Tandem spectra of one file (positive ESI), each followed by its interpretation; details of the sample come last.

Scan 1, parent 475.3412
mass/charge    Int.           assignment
69.0702        286            C5H9+
81.0701        234            C6H9+
83.0857        257            C6H11+
93.0699        166            C7H9+
95.0855        381            C7H11+
97.1012        365            C7H13+
107.0856       213            C8H11+
109.0648       192            C7H9O+
109.1012       267            C8H13+
119.0856       179            C9H11+
121.1011       204
133.1012       161
135.1169       160
151.1481       519            C11H19+
169.0859       336            C9H13O3+
175.1482       524            C13H19+
193.1587       611            C13H21O+
235.1693       305            C15H23O2+
263.1643       931            C16H23O3+
265.1798       561            C16H25O3+
457.3305       275            C29H45O4+ (loss of H2O)
475.3416       999            precursor
What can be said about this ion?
Tentative composition C29H47O5+. Confidence 0.84. RT 398 s.

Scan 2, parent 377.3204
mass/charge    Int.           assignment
57.0704        119            C4H9+
69.0703        446            C5H9+
81.0701        605            C6H9+
83.0857        191            C6H11+
95.0856        214            C7H11+
97.1013        107            C7H13+
107.0855       134            C8H11+
109.1013       191            C8H13+
121.1012       113
123.1168       158
145.1012       115
157.1013       494            C12H13+
159.1169       209
183.1170       187            C14H15+
197.1324       197            C15H17+
211.1482       198            C16H19+
225.1643       118            C17H21+
251.1796       133            C19H23+
253.1952       131            C19H25+
279.2108       108            C21H27+ (loss of C7H14)
293.2265       197            C22H29+ (loss of C6H12)
377.3206       999            precursor
Best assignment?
Composition C28H41+; not identified further. Class: Steroids and steroid derivatives. Confidence 0.98. RT 396 s.
Structure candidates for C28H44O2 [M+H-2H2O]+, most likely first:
CC(C=CC(C)(O)C(C)C)C1CCC2C3=CC=C4CC(O)CCC4(C)C3CCC21C (0.06)
CC(C)C(C)C=CC(C)(O)C1CCC2C3=CC=C4CC(O)CCC4(C)C3CCC21C (0.05)
CC(C)C(C)C=CC(C)C1CCC2C3=CC=C4CC(O)CC(O)C4(C)C3CCC21C (0.04)
none of these (0.85)

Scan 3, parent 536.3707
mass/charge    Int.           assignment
60.0812        55             C3H10N+
86.0965        200            C5H12N+
104.1070       920            C5H14NO+
124.9998       70             C2H6O4P+
184.0733       999            C5H15NO4P+
518.3595       51             C27H53NO6P+ (loss of H2O)
536.3725       98             precursor
Which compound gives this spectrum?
lysophosphatidylcholine; LPC 19:1; C27H54NO7P; [M+H]+. RT 409 s.

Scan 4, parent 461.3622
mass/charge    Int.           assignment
57.0704        259            C4H9+
69.0702        511            C5H9+
71.0859        254            C5H11+
81.0701        346            C6H9+
83.0857        296            C6H11+
93.0699        416            C7H9+
95.0855        480            C7H11+
97.1012        319            C7H13+
105.0699       260            C8H9+
107.0856       321            C8H11+
109.1012       289            C8H13+
119.0856       227            C9H11+
121.1012       230
133.1012       314
145.1013       247
147.1169       412
161.0962       635            C11H13O+
161.1324       243
207.1379       999
425.3430       443            C29H45O2+ (loss of 2 H2O)
443.3537       416
461.3660       235            precursor
What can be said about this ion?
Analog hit: cholestan-6-oxo-3,5-diol (LMST01010126) | CC(C)CCCC(C)C1CCC2C3CC(=O)C4(O)CC(O)CCC4(C)C3CCC12C | [M+H]+ | delta +42.0106 | +C2H2O. Formula C29H48O4, [M+H]+. The link is tentative. RT 396 s.

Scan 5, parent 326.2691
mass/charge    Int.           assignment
55.0547        67             C4H7+
57.0704        71             C4H9+
67.0546        77             C5H7+
69.0702        166            C5H9+
71.0859        48             C5H11+
76.0396        999            C2H6NO2+
81.0701        168            C6H9+
83.0857        143            C6H11+
93.0700        67             C7H9+
95.0855        178            C7H11+
97.0648        55             C6H9O+
97.1012        142            C7H13+
107.0855       74             C8H11+
109.1012       80             C8H13+
111.1168       74             C8H15+
121.1011       179
135.1168       158
149.1325       82             C11H17+
233.2265       79             C17H29+ (loss of C2H7NO3)
251.2368       61             C17H31O+ (loss of C2H5NO2)
294.2146       62
326.2690       242            precursor
Annotation?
Composition C19H36NO3+; not identified further. Class: Carboxylic acids and derivatives. Confidence 1.00. RT 409 s.

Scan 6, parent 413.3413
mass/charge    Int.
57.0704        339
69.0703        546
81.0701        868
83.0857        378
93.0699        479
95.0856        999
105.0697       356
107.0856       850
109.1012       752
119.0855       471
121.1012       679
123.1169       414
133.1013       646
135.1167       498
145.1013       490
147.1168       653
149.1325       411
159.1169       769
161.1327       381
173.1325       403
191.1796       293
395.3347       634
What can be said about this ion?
No annotation. RT 405 s.

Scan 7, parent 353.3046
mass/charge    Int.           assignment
55.0548        310            C4H7+
57.0340        231            C3H5O+
57.0704        275            C4H9+
67.0546        214            C5H7+
69.0703        658            C5H9+
71.0859        144            C5H11+
79.0546        106            C6H7+
81.0701        468            C6H9+
83.0857        542            C6H11+
93.0700        192            C7H9+
95.0856        494            C7H11+
97.0649        90             C6H9O+
97.1013        363            C7H13+
107.0856       208            C8H11+
109.1013       253            C8H13+
111.1169       110            C8H15+
121.1012       278
123.1170       111
135.1167       222
149.1326       133            C11H17+
167.1433       81             C11H19O+
353.3061       999            precursor
Which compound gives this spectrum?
Composition C22H41O3+; not identified further. Class: Glycerolipids. Confidence 1.00. RT 403 s.

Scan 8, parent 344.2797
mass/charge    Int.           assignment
57.0704        62             C4H9+
67.0546        45             C5H7+
69.0702        118            C5H9+
71.0858        41             C5H11+
76.0396        999            C2H6NO2+
81.0701        100            C6H9+
83.0857        101            C6H11+
93.0700        41             C7H9+
95.0856        98             C7H11+
97.1012        108            C7H13+
107.0856       47             C8H11+
109.1012       50             C8H13+
111.1168       50             C8H15+
121.1012       117
135.1168       95
149.1326       43             C11H17+
233.2264       57             C17H29+
326.2690       152            C19H36NO3+ (loss of H2O)
Annotation?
Composition C19H38NO4+; not identified further. Class: Carboxylic acids and derivatives. Confidence 1.00. RT 408 s.

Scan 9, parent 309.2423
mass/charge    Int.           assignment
67.0546        517            C5H7+
69.0702        312            C5H9+
71.0859        559            C5H11+
79.0545        325            C6H7+
81.0701        575            C6H9+
83.0857        273            C6H11+
93.0699        595            C7H9+
95.0856        434            C7H11+
97.1012        250            C7H13+
99.0805        512            C6H11O+
105.0700       237            C8H9+
107.0855       427            C8H11+
109.1012       349            C8H13+
121.1012       301
125.0962       311            C8H13O+
133.1012       245
135.1168       328
149.1325       238            C11H17+
151.1118       475            C10H15O+
161.1325       275
179.1431       248            C12H19O+
277.2163       999            C18H29O2+ (loss of CH4O)
Annotation?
Level 3: related to FA 18:3;O, with +CH2 (+14.0157 Da). Formula C19H32O3, [M+H]+. Suggests one more CH2 (methylated form or homolog). The link is tentative. RT 392 s.

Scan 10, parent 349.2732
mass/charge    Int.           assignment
69.0703        46             C5H9+
71.0857        38             C5H11+
81.0700        59             C6H9+
93.0699        33             C7H9+
95.0856        71             C7H11+
107.0854       52             C8H11+
109.0649       49             C7H9O+
109.1014       43             C8H13+
119.0855       46             C9H11+
121.1012       53
123.0804       234            C8H11O+
133.1011       49
135.0802       43             C9H11O+
147.1170       38
159.1165       36
179.1430       827            C12H19O+
293.2112       164            C18H29O3+ (loss of C4H8)
331.2634       72             C22H35O2+ (loss of H2O)
349.2745       999            precursor
Identity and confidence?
Composition C22H37O3+; not identified further. Confidence 0.99. RT 407 s.

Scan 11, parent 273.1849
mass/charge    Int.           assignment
83.0493        391            C5H7O+
95.0856        150            C7H11+
109.1012       102            C8H13+
119.0856       118            C9H11+
133.1012       154
145.1007       93
147.1168       103
157.1013       338            C12H13+
159.1167       103
161.0962       247            C11H13O+
171.1167       105            C13H15+
173.1326       101
175.1481       227            C13H19+ (loss of C5H6O2)
177.0909       268            C11H13O2+ (loss of C7H12)
185.0961       718            C13H13O+ (loss of C5H12O)
199.1118       158            C14H15O+ (loss of C4H10O)
203.1068       91             C13H15O2+ (loss of C5H10)
213.1275       95             C15H17O+ (loss of C3H8O)
227.1794       164            C17H23+ (loss of CH2O2)
255.1745       999            C18H23O+ (loss of H2O)
255.2100       112
273.1849       502            precursor
Annotation?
Composition C18H25O2+; not identified further. Confidence 1.00. RT 399 s.

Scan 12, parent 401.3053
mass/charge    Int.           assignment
67.0547        23             C5H7+
81.0701        31             C6H9+
85.0285        102            C4H5O2+
93.0700        27             C7H9+
95.0855        58             C7H11+
107.0856       53             C8H11+
109.1013       45             C8H13+
111.0441       229            C6H7O2+
119.0855       26             C9H11+
121.1012       53
123.1169       28
133.1011       41
135.1168       63
145.1012       20
147.1166       30
149.1328       22             C11H17+
159.1171       19
161.1324       22
189.1644       18             C14H21+
191.1794       40             C14H23+
203.1793       22             C15H23+
401.3055       999            precursor
Best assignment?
Composition C26H41O3+; not identified further. Confidence 1.00. RT 399 s.

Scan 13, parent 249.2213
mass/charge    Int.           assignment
55.0548        161            C4H7+
67.0546        283            C5H7+
69.0703        311            C5H9+
79.0545        152            C6H7+
81.0337        323            C5H5O+
81.0701        415            C6H9+
83.0493        129            C5H7O+
93.0699        240            C7H9+
95.0492        307            C6H7O+
95.0855        291            C7H11+
97.1013        134            C7H13+
105.0700       145            C8H9+
107.0856       210            C8H11+
109.0648       139            C7H9O+
109.1012       215            C8H13+
119.0856       136            C9H11+
121.1012       205
133.1012       216
147.1169       141
151.1118       419            C10H15O+ (loss of C7H14)
231.2109       149            C17H27+ (loss of H2O)
249.2213       999            precursor
What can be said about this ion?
Composition C17H29O+; not identified further. Confidence 1.00. RT 397 s.

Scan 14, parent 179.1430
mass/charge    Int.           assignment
55.0547        190            C4H7+
67.0546        700            C5H7+
69.0702        141            C5H9+
79.0544        560            C6H7+
81.0336        144            C5H5O+ (loss of C7H14)
81.0700        824            C6H9+ (loss of C6H10O)
83.0493        312            C5H7O+ (loss of C7H12)
83.0856        204            C6H11+ (loss of C6H8O)
91.0542        417            C7H7+ (loss of C5H12O)
93.0699        410            C7H9+ (loss of C5H10O)
95.0855        739            C7H11+ (loss of C5H8O)
97.0648        371            C6H9O+ (loss of C6H10)
105.0699       273            C8H9+ (loss of C4H10O)
107.0855       130            C8H11+ (loss of C4H8O)
109.1012       149            C8H13+ (loss of C4H6O)
111.0804       105            C7H11O+ (loss of C5H8)
113.0960       127            C7H13O+ (loss of C5H6)
119.0855       380            C9H11+ (loss of C3H8O)
133.1011       302
135.1167       99
161.1324       286
179.1429       999            precursor
Which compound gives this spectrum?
Composition C12H19O+; not identified further. Confidence 1.00. RT 390 s.

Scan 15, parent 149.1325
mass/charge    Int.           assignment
55.0547        49             C4H7+ (loss of C7H10)
67.0546        42             C5H7+ (loss of C6H10)
69.0702        150            C5H9+ (loss of C6H8)
79.0544        114            C6H7+ (loss of C5H10)
81.0700        290            C6H9+ (loss of C5H8)
91.0543        74             C7H7+ (loss of C4H10)
93.0699        947            C7H9+ (loss of C4H8)
95.0855        43             C7H11+ (loss of C4H6)
107.0855       660            C8H11+ (loss of C3H6)
121.1011       364
149.1325       999            precursor
Annotation?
Composition C11H17+; not identified further. Confidence 1.00. RT 409 s.

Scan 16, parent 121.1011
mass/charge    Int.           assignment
55.0547        42             C4H7+ (loss of C5H6)
79.0544        189            C6H7+ (loss of C3H6)
91.0542        194            C7H7+ (loss of C2H6)
93.0699        999            C7H9+ (loss of C2H4)
95.0491        60
105.0698       206            C8H9+ (loss of CH4)
121.1011       441
Which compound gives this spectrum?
Composition C9H13+; not identified further. Confidence 1.00. RT 408 s.

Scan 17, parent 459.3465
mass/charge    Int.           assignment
55.0548        234            C4H7+
57.0704        196            C4H9+
69.0703        284            C5H9+
81.0701        179            C6H9+
83.0857        999            C6H11+
93.0699        142            C7H9+
95.0856        153            C7H11+
97.1012        187            C7H13+
105.0699       83             C8H9+
107.0856       145            C8H11+
109.1012       124            C8H13+
121.1011       128
123.0804       93             C8H11O+
133.1011       103
135.1167       98
145.1012       92
147.1168       100
161.0962       166            C11H13O+
163.1117       87             C11H15O+
285.1849       146            C19H25O2+
303.1955       420            C19H27O3+
321.2061       186            C19H29O4+
Annotation?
Composition C29H47O4+; not identified further. Class: Steroids and steroid derivatives. Confidence 1.00. RT 391 s.

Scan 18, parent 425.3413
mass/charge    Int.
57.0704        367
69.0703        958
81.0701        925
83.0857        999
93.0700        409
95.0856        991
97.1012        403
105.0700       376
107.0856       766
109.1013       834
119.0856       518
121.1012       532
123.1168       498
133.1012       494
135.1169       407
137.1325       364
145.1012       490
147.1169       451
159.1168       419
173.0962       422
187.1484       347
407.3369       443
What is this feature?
Not annotated. RT 395 s.

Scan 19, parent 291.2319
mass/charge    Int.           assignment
67.0546        300            C5H7+
69.0702        217            C5H9+
79.0545        504            C6H7+
81.0701        557            C6H9+
83.0857        168            C6H11+
91.0543        159            C7H7+
93.0700        972            C7H9+
95.0856        466            C7H11+
105.0699       185            C8H9+
107.0856       760            C8H11+
109.1012       252            C8H13+
119.0856       265            C9H11+
121.1012       768
133.1012       270
135.1168       999
147.1168       244
149.1326       646            C11H17+
161.1325       196
163.1482       242            C12H19+
175.1482       149            C13H19+
259.2058       161            C18H27O+ (loss of CH4O)
291.2319       957            precursor
Identity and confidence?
Composition C19H31O2+; not identified further. Class: Fatty Acyls. Confidence 1.00. RT 404 s.

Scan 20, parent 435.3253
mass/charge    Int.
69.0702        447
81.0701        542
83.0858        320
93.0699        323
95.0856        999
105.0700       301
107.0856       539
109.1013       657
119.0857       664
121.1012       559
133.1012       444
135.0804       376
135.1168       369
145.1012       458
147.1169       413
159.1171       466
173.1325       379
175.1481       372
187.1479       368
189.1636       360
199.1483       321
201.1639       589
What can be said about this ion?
No confident match or formula. RT 395 s.

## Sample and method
Source given for the study: environmental samples
MS platform: Q Exactive
Method: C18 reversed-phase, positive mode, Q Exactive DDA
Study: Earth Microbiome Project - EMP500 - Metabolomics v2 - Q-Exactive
